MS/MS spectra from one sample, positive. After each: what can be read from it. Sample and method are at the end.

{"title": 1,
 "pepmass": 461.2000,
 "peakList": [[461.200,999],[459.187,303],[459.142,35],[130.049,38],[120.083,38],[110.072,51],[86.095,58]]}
Unknown. Elutes at 3.1 min.

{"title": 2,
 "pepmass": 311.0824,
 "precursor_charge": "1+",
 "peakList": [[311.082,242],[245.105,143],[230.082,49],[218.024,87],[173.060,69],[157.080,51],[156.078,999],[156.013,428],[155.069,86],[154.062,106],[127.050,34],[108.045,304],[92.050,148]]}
Composition C12H15N4O4S+; not identified further. Class: Benzene and substituted derivatives. Elutes at 3.8 min.
Fragment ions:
92.050 C6H6N+
108.045 C6H6NO+
154.062 C6H8N3O2+
156.013 C6H6NO2S+
156.078 C6H10N3O2+
218.024 C6H8N3O4S+
245.105 C12H13N4O2+
311.082 C12H15N4O4S+ precursor

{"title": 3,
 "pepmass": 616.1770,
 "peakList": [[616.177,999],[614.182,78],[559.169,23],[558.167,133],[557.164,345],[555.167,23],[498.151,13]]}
No annotation. Elutes at 5.7 min.

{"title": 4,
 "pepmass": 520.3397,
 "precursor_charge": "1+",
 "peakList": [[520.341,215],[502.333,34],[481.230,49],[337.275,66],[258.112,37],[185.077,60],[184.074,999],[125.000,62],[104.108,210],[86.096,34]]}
[M+H]+ of LPC 18:2, C26H50NO7P (rule-based lipid annotation). Elutes at 6.2 min.
Fragment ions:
104.108 C5H14NO+
125.000 C2H6O4P+
184.074 C5H15NO4P+
337.275 C21H37O3+
520.341 C26H51NO7P+ precursor

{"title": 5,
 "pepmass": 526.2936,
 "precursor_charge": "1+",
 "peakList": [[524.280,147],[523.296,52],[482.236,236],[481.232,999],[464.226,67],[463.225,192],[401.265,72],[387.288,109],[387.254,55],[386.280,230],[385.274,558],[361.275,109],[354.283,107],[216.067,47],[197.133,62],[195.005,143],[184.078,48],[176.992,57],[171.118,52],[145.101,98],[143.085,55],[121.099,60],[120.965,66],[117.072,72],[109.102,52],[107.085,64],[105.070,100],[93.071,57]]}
lysophosphatidylethanolamine; LPE 22:6; C27H44NO7P; [M+H]+. Elutes at 6.3 min.
Fragment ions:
93.071 C7H9+
105.070 C8H9+
109.102 C8H13+
143.085 C11H11+
145.101 C11H13+
171.118 C13H15+
184.078 C12H10NO+
197.133 C15H17+
216.067 C12H10NO3+
354.283 C24H36NO+
361.275 C23H37O3+
463.225 C25H36O6P+

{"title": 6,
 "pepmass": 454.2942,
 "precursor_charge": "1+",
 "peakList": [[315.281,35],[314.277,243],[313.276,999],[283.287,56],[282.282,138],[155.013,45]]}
Level 3: LPE 16:0 | C21H44NO7P | [M+H]+. The spectrum gives chain length, not branching or attachment site. Elutes at 6.3 min.
Fragment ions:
282.282 C18H36NO+
313.276 C19H37O3+

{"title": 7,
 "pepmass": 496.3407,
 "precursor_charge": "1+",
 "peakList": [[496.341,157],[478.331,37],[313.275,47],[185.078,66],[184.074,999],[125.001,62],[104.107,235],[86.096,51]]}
lysophosphatidylcholine; LPC 16:0; C24H50NO7P; [M+H]+. Elutes at 6.4 min.
Fragment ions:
86.096 C5H12N+
104.107 C5H14NO+
125.001 C2H6O4P+
184.074 C5H15NO4P+
313.275 C19H37O3+
496.341 C24H51NO7P+ precursor

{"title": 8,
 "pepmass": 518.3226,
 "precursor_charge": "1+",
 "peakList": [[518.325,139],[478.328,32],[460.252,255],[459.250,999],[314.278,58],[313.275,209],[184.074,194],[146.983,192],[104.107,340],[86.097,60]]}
Tentative: LPC 16:0 (C24H50NO7P, [M+Na]+). (lysophosphatidylcholine). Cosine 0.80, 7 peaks. Elutes at 6.4 min.
Fragment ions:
86.097 C5H12N+
104.107 C5H14NO+
146.983 C2H5NaO4P+
313.275 C19H37O3+
459.250 C21H41NaO7P+
518.325 C24H50NNaO7P+ precursor

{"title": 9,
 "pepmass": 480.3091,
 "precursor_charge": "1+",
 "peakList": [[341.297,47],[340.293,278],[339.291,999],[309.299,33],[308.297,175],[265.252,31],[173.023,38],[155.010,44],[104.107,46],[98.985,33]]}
[M+H]+ of LPE 18:1, C23H46NO7P (rule-based lipid annotation). Double-bond position and branching are not determined. Elutes at 6.5 min.
Fragment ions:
308.297 C20H38NO+
339.291 C21H39O3+

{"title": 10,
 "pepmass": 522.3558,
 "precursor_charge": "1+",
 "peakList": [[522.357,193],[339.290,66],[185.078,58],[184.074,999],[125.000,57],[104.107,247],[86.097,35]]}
Level 3: LPC 18:1 | C26H52NO7P | [M+H]+. Elutes at 6.6 min.
Fragment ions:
104.107 C5H14NO+
125.000 C2H6O4P+
184.074 C5H15NO4P+
339.290 C21H39O3+
522.357 C26H53NO7P+ precursor

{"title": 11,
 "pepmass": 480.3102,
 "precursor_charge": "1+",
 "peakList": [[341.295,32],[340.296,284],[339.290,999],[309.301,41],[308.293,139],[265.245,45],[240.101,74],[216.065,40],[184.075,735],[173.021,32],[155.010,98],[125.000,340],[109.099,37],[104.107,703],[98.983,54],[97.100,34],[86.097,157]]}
Composition C23H47NO7P+; not identified further. Class: Glycerophospholipids. Elutes at 6.6 min.
Fragment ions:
86.097 C5H12N+
104.107 C5H14NO+
125.000 C2H6O4P+
184.075 C5H15NO4P+
339.290 C21H39O3+

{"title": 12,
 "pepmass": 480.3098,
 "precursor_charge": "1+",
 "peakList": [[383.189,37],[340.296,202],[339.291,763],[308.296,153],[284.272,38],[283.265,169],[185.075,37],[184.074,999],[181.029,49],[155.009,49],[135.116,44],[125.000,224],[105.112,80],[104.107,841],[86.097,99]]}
Composition C23H47NO7P+; not identified further. Class: Glycerophospholipids. Elutes at 6.6 min.
Fragment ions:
86.097 C5H12N+
104.107 C5H14NO+
125.000 C2H6O4P+
184.074 C5H15NO4P+
283.265 C18H35O2+
308.296 C20H38NO+
339.291 C21H39O3+

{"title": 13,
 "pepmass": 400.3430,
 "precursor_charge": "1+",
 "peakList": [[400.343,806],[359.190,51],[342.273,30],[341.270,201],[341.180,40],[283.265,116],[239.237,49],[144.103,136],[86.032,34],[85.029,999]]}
Level 3: CAR 16:0 | C23H45NO4 | [M+H]+. Elutes at 6.8 min.
Fragment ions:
85.029 C4H5O2+
144.103 C7H14NO2+
239.237 C16H31O+
283.265 C18H35O2+
341.270 C20H37O4+
400.343 C23H46NO4+ precursor

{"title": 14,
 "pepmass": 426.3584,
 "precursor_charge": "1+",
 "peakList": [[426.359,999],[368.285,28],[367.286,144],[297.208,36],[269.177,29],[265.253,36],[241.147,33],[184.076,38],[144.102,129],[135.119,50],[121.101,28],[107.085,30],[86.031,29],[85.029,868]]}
[M+H]+ of CAR 18:1, C25H47NO4 (rule-based lipid annotation). Elutes at 6.9 min.
Fragment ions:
85.029 C4H5O2+
135.119 C10H15+
144.102 C7H14NO2+
265.253 C18H33O+
297.208 C17H29O4+
367.286 C22H39O4+
426.359 C25H48NO4+ precursor

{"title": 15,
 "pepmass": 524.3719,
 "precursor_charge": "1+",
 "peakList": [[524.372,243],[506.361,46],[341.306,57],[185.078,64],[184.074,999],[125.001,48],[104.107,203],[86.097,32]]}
LPC 18:0, C26H54NO7P, [M+H]+; lysophosphatidylcholine by its class-specific fragments. Elutes at 7.0 min.
Fragment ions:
104.107 C5H14NO+
125.001 C2H6O4P+
184.074 C5H15NO4P+
341.306 C21H41O3+
506.361 C26H53NO6P+
524.372 C26H55NO7P+ precursor

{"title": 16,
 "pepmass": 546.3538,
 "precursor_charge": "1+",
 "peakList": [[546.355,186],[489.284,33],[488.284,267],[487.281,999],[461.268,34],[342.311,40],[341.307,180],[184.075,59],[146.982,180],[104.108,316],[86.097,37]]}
C26H54NO7P, seen as [M+Na]+: LPC 18:0. Belongs to lysophosphatidylcholine. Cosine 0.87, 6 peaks. Elutes at 7.1 min.
Fragment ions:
86.097 C5H12N+
104.108 C5H14NO+
146.982 C2H5NaO4P+
341.307 C21H41O3+
487.281 C23H45NaO7P+
546.355 C26H54NNaO7P+ precursor

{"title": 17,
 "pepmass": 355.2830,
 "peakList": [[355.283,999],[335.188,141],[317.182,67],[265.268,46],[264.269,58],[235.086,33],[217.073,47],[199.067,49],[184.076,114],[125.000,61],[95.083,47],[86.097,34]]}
No annotation. Elutes at 7.6 min.

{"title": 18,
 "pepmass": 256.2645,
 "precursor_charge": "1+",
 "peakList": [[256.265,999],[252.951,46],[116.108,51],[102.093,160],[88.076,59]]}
C16H34NO+; most likely C16H33NO as [M+H]+. No structure assigned. Elutes at 7.7 min.
Fragment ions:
88.076 C4H10NO+
102.093 C5H12NO+
116.108 C6H14NO+
256.265 C16H34NO+ precursor

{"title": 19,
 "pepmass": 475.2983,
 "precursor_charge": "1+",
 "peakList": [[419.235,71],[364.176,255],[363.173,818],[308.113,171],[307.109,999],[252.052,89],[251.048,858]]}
C28H44O4P+; most likely C28H43O4P as [M+H]+. No structure assigned. Class: Organic phosphoric acids and derivatives. Elutes at 7.7 min.
Possible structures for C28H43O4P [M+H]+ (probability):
bis(2,4-ditert-butylphenyl) hydrogen phosphate, CC(C)(C)c1ccc(OP(=O)(O)Oc2ccc(C(C)(C)C)cc2C(C)(C)C)c(C(C)(C)C)c1, p=0.30
bis(2,6-ditert-butylphenyl) hydrogen phosphate, CC(C)(C)c1cccc(C(C)(C)C)c1OP(=O)(O)Oc1c(C(C)(C)C)cccc1C(C)(C)C, p=0.07
CC(C)(C)CC(C)(C)c1ccc(OP(=O)(O)Oc2ccc(C(C)(C)CC(C)(C)C)cc2)cc1, p=0.04
bis(3,5-ditert-butylphenyl) hydrogen phosphate, CC(C)(C)c1cc(OP(=O)(O)Oc2cc(C(C)(C)C)cc(C(C)(C)C)c2)cc(C(C)(C)C)c1, p=0.03
not listed, p=0.56
Fragment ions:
251.048 C12H12O4P+
307.109 C16H20O4P+
363.173 C20H28O4P+
419.235 C24H36O4P+

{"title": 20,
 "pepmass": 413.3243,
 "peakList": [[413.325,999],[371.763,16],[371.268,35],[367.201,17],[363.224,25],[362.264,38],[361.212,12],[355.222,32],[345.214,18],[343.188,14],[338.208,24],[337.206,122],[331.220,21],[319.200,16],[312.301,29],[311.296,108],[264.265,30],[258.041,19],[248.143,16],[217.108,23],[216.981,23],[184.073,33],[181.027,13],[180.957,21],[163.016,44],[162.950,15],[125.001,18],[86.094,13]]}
Unassigned. Elutes at 8.0 min.

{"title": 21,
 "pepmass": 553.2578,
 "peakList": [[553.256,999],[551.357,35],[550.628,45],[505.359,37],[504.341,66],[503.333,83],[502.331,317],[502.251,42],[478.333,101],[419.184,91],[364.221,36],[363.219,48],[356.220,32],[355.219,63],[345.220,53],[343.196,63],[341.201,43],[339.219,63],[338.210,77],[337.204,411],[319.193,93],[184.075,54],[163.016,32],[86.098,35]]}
No confident match or formula. Elutes at 8.1 min.

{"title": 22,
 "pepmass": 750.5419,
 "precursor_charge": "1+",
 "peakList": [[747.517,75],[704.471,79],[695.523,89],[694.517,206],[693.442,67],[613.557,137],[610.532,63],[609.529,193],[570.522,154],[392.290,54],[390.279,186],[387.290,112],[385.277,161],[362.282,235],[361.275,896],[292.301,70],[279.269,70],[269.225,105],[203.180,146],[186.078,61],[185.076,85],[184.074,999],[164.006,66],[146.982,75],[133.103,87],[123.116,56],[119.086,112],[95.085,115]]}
Composition C43H77NO7P+; not identified further. Class: Glycerophospholipids. Elutes at 8.2 min.
Fragment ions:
95.085 C7H11+
119.086 C9H11+
123.116 C9H15+
184.074 C5H15NO4P+
203.180 C15H23+
279.269 C19H35O+
292.301 C20H38N+
361.275 C23H37O3+
362.282 C19H41NO3P+
385.277 C25H37O3+
387.290 C25H39O3+
609.529 C41H69O3+
613.557 C41H73O3+
694.517 C40H73NO6P+

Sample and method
Sample origin: Mus musculus
Mass spectrometer: impact
Preparation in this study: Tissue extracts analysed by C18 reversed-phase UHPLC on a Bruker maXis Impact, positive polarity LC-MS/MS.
Treatment: Trichomonas colonization
Material: cervix
Method: C18 RP-UHPLC positive maXis Impact
Tags: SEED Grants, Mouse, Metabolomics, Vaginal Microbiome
